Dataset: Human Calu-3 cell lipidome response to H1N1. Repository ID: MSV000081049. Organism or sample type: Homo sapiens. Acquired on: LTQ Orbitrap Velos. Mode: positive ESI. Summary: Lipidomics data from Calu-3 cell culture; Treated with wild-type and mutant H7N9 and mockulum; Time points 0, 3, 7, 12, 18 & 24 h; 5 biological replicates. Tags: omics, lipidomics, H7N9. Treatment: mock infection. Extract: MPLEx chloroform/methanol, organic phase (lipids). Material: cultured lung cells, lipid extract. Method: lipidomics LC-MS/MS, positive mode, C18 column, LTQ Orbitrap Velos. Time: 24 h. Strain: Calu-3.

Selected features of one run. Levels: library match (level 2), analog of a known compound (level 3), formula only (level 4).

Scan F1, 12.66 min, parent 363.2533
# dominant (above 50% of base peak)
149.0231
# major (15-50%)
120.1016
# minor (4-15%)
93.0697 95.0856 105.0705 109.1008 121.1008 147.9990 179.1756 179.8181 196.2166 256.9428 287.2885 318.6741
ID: Ion formula C22H35O4+; adduct and structure open.
Assigned peaks: 93.0697 C7H9+; 95.0856 C7H11+; 105.0705 C8H9+; 109.1008 C8H13+; 121.1008 C9H13+; 149.0231 C8H5O3+

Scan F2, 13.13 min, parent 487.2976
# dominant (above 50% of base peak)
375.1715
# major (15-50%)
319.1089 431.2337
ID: Likely formula C29H43O4P ([M+H]+, ion C29H44O4P+). Likely class: Organic phosphoric acids and derivatives.
Structure candidates for C29H43O4P [M+H]+, most likely first: CC(C)(C)c1cc2c(c(C(C)(C)C)c1)OP(=O)(O)Oc1c(cc(C(C)(C)C)cc1C(C)(C)C)C2 (0.48); CC(C)(C)c1ccc2c(C(C)(C)C)c1Cc1c(C(C)(C)C)ccc(c1C(C)(C)C)OP(=O)(O)O2 (0.04); COP1(=O)Oc2c(cc(C(C)(C)C)cc2C(C)(C)C)-c2cc(C(C)(C)C)cc(C(C)(C)C)c2O1 (0.04); CC(C)(C)c1cc2c(c(C(C)(C)C)c1)Cc1c(cc(C(C)(C)C)cc1C(C)(C)C)OP(=O)(O)O2 (0.04); not listed (0.40)
Assigned peaks: 319.1089 C17H20O4P+; 375.1715 C21H28O4P+; 431.2337 C25H36O4P+ (loss of C4H8)

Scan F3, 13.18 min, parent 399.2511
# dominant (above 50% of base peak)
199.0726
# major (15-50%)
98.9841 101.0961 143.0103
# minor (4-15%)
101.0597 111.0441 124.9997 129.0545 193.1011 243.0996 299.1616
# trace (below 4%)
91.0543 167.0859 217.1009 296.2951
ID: C18H39O7P, [M+H]+: Tri(butoxyethyl)phosphate or an isomer (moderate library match). C(COCCCC)OP(=O)(OCCOCCCC)OCCOCCCC. Belongs to Organic acids and derivatives / Organic phosphoric acids and derivatives.
Assigned peaks: 124.9997 C2H6O4P+; 143.0103 C2H8O5P+; 199.0726 C6H16O5P+; 243.0996 C8H20O6P+; 299.1616 C12H28O6P+
